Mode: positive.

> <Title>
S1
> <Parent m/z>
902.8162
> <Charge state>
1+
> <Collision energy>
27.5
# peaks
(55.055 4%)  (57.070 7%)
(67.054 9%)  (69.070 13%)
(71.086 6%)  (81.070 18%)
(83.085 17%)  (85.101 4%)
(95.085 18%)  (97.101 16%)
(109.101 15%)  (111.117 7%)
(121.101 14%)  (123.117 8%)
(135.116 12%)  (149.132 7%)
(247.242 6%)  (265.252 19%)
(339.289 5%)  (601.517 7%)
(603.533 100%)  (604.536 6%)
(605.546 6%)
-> triacylglycerol; TG 54:3; C57H104O6; [M+NH4]+. Sum composition; the individual chains are not resolved. It comes off at 26.2 min.
Annotated peaks: 603.533: C39H71O4+; 601.517: C39H69O4+; 339.289: C21H39O3+; 265.252: C18H33O+; 247.242: C18H31+; 149.132: C11H17+; 135.116: C10H15+; 123.117: C9H15+; 121.101: C9H13+; 111.117: C8H15+; 109.101: C8H13+; 97.101: C7H13+; 95.085: C7H11+; 85.101: C6H13+; 83.085: C6H11+; 81.070: C6H9+; 71.086: C5H11+; 69.070: C5H9+; 67.054: C5H7+; 57.070: C4H9+; 55.055: C4H7+

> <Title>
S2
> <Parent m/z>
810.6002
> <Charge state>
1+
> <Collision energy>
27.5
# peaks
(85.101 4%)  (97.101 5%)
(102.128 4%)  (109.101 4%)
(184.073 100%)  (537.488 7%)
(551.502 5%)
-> Lipid: PC 38:4 (C46H84NO8P, [M+H]+). It comes off at 26.2 min.
Annotated peaks: 551.502: C35H67O4+; 537.488: C34H65O4+; 109.101: C8H13+; 102.128: C6H16N+; 97.101: C7H13+; 85.101: C6H13+

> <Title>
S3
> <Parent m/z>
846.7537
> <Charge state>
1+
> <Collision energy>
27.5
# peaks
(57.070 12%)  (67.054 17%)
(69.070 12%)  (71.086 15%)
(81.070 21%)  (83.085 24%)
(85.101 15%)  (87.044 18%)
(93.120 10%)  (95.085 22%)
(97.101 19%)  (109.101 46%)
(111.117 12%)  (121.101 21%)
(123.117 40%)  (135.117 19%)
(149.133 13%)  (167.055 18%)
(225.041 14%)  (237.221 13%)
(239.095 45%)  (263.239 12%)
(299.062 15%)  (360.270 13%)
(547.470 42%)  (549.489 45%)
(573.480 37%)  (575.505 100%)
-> Lipid: TG 50:3 (C53H96O6, [M+NH4]+). It comes off at 26.2 min.
Annotated peaks: 575.505: C37H67O4+; 547.470: C35H63O4+; 237.221: C16H29O+; 167.055: C5H11O6+; 135.117: C10H15+; 123.117: C9H15+; 121.101: C9H13+; 111.117: C8H15+; 109.101: C8H13+; 97.101: C7H13+; 95.085: C7H11+; 87.044: C4H7O2+; 85.101: C6H13+; 83.085: C6H11+; 81.070: C6H9+; 71.086: C5H11+; 69.070: C5H9+; 67.054: C5H7+; 57.070: C4H9+

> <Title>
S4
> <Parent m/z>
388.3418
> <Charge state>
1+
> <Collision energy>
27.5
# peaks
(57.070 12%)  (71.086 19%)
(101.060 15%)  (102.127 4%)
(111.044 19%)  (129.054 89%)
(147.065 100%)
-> Composition C22H46NO4+; not identified further. Likely class: Fatty Acyls. It comes off at 26.3 min.
Annotated peaks: 147.065: C6H11O4+; 129.054: C6H9O3+; 111.044: C6H7O2+; 101.060: C5H9O2+; 71.086: C5H11+; 57.070: C4H9+

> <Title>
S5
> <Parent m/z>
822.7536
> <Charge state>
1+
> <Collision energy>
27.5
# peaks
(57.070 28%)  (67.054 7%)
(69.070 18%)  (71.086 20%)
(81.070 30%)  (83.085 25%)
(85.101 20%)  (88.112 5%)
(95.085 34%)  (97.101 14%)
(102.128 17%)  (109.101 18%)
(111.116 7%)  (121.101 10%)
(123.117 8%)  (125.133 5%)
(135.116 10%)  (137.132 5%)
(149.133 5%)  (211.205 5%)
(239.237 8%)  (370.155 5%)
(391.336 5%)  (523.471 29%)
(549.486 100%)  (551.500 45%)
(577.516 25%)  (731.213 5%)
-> Composition C51H100NO6+; not identified further. Likely class: Glycerolipids. It comes off at 26.3 min.
Annotated peaks: 549.486: C35H65O4+; 523.471: C33H63O4+; 391.336: C29H43+; 239.237: C16H31O+; 211.205: C14H27O+; 149.133: C11H17+; 137.132: C10H17+; 135.116: C10H15+; 125.133: C9H17+; 123.117: C9H15+; 121.101: C9H13+; 111.116: C8H15+; 109.101: C8H13+; 97.101: C7H13+; 95.085: C7H11+; 85.101: C6H13+; 83.085: C6H11+; 81.070: C6H9+; 71.086: C5H11+; 69.070: C5H9+; 67.054: C5H7+; 57.070: C4H9+

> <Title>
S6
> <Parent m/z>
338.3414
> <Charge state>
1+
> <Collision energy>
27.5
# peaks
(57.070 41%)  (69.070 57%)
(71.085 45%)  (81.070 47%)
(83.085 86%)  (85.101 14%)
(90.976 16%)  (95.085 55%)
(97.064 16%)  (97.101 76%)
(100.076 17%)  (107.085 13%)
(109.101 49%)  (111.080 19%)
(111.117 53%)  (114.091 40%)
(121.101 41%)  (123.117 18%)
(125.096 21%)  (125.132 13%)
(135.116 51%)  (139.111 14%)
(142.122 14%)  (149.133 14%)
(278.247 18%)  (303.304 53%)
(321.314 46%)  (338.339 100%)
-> [M+H]+ of FA 22:1 amide, C22H43NO; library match, given at the level the spectrum supports. Belongs to fatty acid amide. It comes off at 26.3 min.
Annotated peaks: 338.339: C22H44NO+ (precursor); 321.314: C22H41O+ (NH3 lost); 303.304: C22H39+ (H2O + NH3 lost); 149.133: C11H17+; 142.122: C8H16NO+; 139.111: C9H15O+; 135.116: C10H15+; 125.132: C9H17+; 125.096: C8H13O+; 123.117: C9H15+; 121.101: C9H13+; 114.091: C6H12NO+; 111.117: C8H15+; 111.080: C7H11O+; 109.101: C8H13+; 107.085: C8H11+; 100.076: C5H10NO+; 97.101: C7H13+; 97.064: C6H9O+; 95.085: C7H11+; 85.101: C6H13+; 83.085: C6H11+; 81.070: C6H9+; 71.085: C5H11+; 69.070: C5H9+; 57.070: C4H9+

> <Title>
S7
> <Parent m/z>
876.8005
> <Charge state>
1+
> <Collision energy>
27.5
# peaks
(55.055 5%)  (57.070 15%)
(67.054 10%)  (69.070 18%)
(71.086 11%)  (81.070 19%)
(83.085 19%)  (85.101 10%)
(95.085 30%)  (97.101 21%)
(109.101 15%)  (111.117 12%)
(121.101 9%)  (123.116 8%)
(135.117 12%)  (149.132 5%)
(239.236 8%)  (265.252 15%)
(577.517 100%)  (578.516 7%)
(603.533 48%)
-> [M+NH4]+ of TG 52:2, C55H102O6 (rule-based lipid annotation). It comes off at 26.3 min.
Annotated peaks: 603.533: C39H71O4+; 577.517: C37H69O4+; 265.252: C18H33O+; 239.236: C16H31O+; 149.132: C11H17+; 135.117: C10H15+; 123.116: C9H15+; 121.101: C9H13+; 111.117: C8H15+; 109.101: C8H13+; 97.101: C7H13+; 95.085: C7H11+; 85.101: C6H13+; 83.085: C6H11+; 81.070: C6H9+; 71.086: C5H11+; 69.070: C5H9+; 67.054: C5H7+; 57.070: C4H9+; 55.055: C4H7+

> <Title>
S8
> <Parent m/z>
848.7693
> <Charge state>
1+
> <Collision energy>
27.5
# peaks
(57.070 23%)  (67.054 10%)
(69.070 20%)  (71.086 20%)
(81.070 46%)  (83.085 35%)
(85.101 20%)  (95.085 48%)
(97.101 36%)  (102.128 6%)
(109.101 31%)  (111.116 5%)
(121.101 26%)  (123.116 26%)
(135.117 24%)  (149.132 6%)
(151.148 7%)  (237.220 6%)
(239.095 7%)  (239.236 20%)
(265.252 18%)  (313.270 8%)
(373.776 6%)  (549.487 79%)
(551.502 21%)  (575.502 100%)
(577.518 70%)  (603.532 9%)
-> triacylglycerol; TG 50:2; C53H98O6; [M+NH4]+. Only the total of carbons and double bonds is known. It comes off at 26.3 min.
Annotated peaks: 603.532: C39H71O4+; 577.518: C37H69O4+; 575.502: C37H67O4+; 551.502: C35H67O4+; 549.487: C35H65O4+; 265.252: C18H33O+; 239.236: C16H31O+; 151.148: C11H19+; 149.132: C11H17+; 135.117: C10H15+; 123.116: C9H15+; 121.101: C9H13+; 111.116: C8H15+; 109.101: C8H13+; 102.128: C6H16N+; 97.101: C7H13+; 95.085: C7H11+; 85.101: C6H13+; 83.085: C6H11+; 81.070: C6H9+; 71.086: C5H11+; 69.070: C5H9+; 67.054: C5H7+; 57.070: C4H9+

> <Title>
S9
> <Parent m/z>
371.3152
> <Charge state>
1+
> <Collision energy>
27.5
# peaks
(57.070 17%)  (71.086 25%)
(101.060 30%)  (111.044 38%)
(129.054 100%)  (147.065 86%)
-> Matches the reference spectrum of Di(2-ethylhexyl) adipate. Formula C22H42O4, ion [M+H]+, structure CCCCC(CC)COC(=O)CCCCC(=O)OCC(CC)CCCC. Regioisomers cannot be ruled out by MS2. Class: Fatty Acyls. It comes off at 26.3 min.
Annotated peaks: 147.065: C6H11O4+; 129.054: C6H9O3+; 111.044: C6H7O2+; 101.060: C5H9O2+; 71.086: C5H11+; 57.070: C4H9+ (piece *CCCC)

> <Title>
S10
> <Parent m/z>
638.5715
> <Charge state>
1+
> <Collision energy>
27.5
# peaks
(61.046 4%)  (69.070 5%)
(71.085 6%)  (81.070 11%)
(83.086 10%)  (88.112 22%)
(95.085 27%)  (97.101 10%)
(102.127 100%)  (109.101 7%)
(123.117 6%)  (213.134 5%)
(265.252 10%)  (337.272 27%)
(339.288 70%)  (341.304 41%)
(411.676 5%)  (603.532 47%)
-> Composition C39H76NO5+; not identified further. Likely class: Glycerolipids. It comes off at 26.4 min.
Annotated peaks: 603.532: C39H71O4+ (H2O + NH3 lost); 341.304: C21H41O3+; 339.288: C21H39O3+; 337.272: C21H37O3+; 265.252: C18H33O+; 123.117: C9H15+; 109.101: C8H13+; 97.101: C7H13+; 95.085: C7H11+; 83.086: C6H11+; 81.070: C6H9+; 71.085: C5H11+; 69.070: C5H9+

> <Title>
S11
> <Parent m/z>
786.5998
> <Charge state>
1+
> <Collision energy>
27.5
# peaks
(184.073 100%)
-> Composition C44H85NO8P+; not identified further. Likely class: Glycerophospholipids. It comes off at 26.4 min.

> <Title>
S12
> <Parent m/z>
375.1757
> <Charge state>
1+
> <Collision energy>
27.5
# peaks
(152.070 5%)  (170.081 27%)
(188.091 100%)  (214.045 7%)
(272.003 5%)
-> Composition C16H27N2O8+; not identified further. It comes off at 26.4 min.
Annotated peaks: 188.091: C8H14NO4+; 170.081: C8H12NO3+; 152.070: C8H10NO2+

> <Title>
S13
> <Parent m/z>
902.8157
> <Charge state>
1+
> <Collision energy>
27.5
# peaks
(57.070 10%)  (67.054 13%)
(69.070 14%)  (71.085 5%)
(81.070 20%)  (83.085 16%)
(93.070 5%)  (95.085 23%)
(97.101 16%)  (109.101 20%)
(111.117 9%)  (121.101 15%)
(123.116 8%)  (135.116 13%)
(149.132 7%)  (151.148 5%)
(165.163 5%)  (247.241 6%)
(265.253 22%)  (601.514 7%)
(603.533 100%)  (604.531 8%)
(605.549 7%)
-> [M+NH4]+ of TG 54:3, C57H104O6 (rule-based lipid annotation). Only the total of carbons and double bonds is known. It comes off at 26.4 min.
Annotated peaks: 605.549: C39H73O4+; 604.531: C38H70NO4+; 603.533: C39H71O4+; 265.253: C18H33O+; 247.241: C18H31+; 165.163: C12H21+; 151.148: C11H19+; 149.132: C11H17+; 135.116: C10H15+; 123.116: C9H15+; 121.101: C9H13+; 111.117: C8H15+; 109.101: C8H13+; 97.101: C7H13+; 95.085: C7H11+; 93.070: C7H9+; 83.085: C6H11+; 81.070: C6H9+; 71.085: C5H11+; 69.070: C5H9+; 67.054: C5H7+; 57.070: C4H9+

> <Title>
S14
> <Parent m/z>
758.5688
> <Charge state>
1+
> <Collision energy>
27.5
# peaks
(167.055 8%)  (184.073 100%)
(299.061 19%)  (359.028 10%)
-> phosphatidylcholine; PC 34:2; C42H80NO8P; [M+H]+. It comes off at 26.4 min.

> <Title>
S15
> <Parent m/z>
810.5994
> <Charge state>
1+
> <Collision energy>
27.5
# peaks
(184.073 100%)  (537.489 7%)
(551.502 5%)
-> Ion C46H85NO8P+, likely [M+H]+ of C46H84NO8P; structure open. Likely class: Glycerophospholipids. It comes off at 26.4 min.
Annotated peaks: 551.502: C35H67O4+

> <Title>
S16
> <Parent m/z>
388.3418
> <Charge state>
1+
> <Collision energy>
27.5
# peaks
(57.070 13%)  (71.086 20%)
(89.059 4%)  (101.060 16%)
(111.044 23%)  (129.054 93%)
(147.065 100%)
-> Composition C22H46NO4+; not identified further. Likely class: Fatty Acyls. It comes off at 26.4 min.
Annotated peaks: 147.065: C6H11O4+; 129.054: C6H9O3+; 111.044: C6H7O2+; 101.060: C5H9O2+; 71.086: C5H11+; 57.070: C4H9+

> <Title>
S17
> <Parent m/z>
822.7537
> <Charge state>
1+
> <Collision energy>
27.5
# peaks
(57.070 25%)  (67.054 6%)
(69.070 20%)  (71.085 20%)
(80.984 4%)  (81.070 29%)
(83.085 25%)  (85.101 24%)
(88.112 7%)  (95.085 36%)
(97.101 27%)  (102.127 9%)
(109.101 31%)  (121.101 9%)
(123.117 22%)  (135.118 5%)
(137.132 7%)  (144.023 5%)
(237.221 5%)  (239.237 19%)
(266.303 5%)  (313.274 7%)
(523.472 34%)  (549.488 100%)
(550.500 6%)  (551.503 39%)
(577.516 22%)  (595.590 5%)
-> Level 3: TG 48:1 | C51H96O6 | [M+NH4]+. It comes off at 26.4 min.
Annotated peaks: 577.516: C37H69O4+; 551.503: C35H67O4+; 549.488: C35H65O4+; 523.472: C33H63O4+; 313.274: C19H37O3+; 239.237: C16H31O+; 237.221: C16H29O+; 137.132: C10H17+; 135.118: C10H15+; 123.117: C9H15+; 121.101: C9H13+; 109.101: C8H13+; 102.127: C6H16N+; 97.101: C7H13+; 95.085: C7H11+; 88.112: C5H14N+; 85.101: C6H13+; 83.085: C6H11+; 81.070: C6H9+; 71.085: C5H11+; 69.070: C5H9+; 67.054: C5H7+; 57.070: C4H9+

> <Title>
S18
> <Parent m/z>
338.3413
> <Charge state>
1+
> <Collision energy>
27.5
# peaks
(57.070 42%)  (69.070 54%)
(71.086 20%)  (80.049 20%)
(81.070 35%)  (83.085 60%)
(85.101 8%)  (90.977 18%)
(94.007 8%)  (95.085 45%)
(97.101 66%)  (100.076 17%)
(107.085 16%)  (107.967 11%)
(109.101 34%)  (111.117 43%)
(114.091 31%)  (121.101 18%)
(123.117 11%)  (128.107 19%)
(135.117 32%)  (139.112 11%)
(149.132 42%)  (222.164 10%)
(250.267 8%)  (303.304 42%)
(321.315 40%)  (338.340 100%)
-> [M+H]+ of C22H43NO. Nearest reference: FA 22:1 amide; the fit is partial. The chain is known only by its carbons and double bonds. (fatty acid amide). It comes off at 26.5 min.
Annotated peaks: 338.340: C22H44NO+ (precursor); 321.315: C22H41O+ (NH3 lost); 303.304: C22H39+ (H2O + NH3 lost); 149.132: C11H17+; 135.117: C10H15+; 121.101: C9H13+; 114.091: C6H12NO+; 111.117: C8H15+; 109.101: C8H13+; 107.085: C8H11+; 100.076: C5H10NO+; 97.101: C7H13+; 95.085: C7H11+; 83.085: C6H11+; 81.070: C6H9+; 71.086: C5H11+; 69.070: C5H9+; 57.070: C4H9+

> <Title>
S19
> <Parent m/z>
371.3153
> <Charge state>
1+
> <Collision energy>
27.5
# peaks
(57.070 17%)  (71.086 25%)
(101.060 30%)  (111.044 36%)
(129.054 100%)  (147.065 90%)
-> [M+H]+ of Di(2-ethylhexyl) adipate (C22H42O4); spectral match. O=C(CCCCC(=O)OCC(CC)CCCC)OCC(CC)CCCC. (Lipids and lipid-like molecules / Fatty Acyls). It comes off at 26.5 min.
Annotated peaks: 147.065: C6H11O4+; 129.054: C6H9O3+; 111.044: C6H7O2+; 101.060: C5H9O2+; 71.086: C5H11+; 57.070: C4H9+ (piece *CCCC)

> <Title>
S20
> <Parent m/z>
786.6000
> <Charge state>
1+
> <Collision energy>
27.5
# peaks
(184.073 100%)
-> Composition C44H85NO8P+; not identified further. Likely class: Glycerophospholipids. It comes off at 26.6 min.

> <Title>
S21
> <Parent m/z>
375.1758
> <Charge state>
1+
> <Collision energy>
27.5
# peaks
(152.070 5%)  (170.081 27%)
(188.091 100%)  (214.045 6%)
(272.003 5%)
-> Composition C16H27N2O8+; not identified further. It comes off at 26.6 min.
Annotated peaks: 188.091: C8H14NO4+; 170.081: C8H12NO3+; 152.070: C8H10NO2+

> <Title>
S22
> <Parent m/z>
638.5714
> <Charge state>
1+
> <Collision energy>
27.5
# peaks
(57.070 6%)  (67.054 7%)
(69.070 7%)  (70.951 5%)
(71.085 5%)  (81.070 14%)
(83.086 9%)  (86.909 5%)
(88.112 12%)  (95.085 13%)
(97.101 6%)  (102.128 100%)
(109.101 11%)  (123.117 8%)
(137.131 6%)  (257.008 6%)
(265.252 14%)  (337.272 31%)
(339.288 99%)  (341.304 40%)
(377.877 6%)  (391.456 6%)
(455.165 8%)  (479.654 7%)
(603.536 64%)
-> Composition C39H76NO5+; not identified further. Likely class: Glycerolipids. It comes off at 26.6 min.
Annotated peaks: 603.536: C39H71O4+ (H2O + NH3 lost); 341.304: C21H41O3+; 339.288: C21H39O3+; 337.272: C21H37O3+; 265.252: C18H33O+; 123.117: C9H15+; 109.101: C8H13+; 97.101: C7H13+; 95.085: C7H11+; 83.086: C6H11+; 81.070: C6H9+; 71.085: C5H11+; 69.070: C5H9+; 67.054: C5H7+; 57.070: C4H9+

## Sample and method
MS platform: Thermo Q Exactive Orbitrap
Run details: run type: pooled QC; method: positive mode; treatment: Control Diet; genotype: CHCHD10 S55L Het; chromatography: Reversed phase; Imtakt Cadenza CD-C18 (150 x 2.1mm, 3um); material: Heart
Dataset: Effect of high fat diet on heart lipidome in CHCHD10 mutant mice
Accession: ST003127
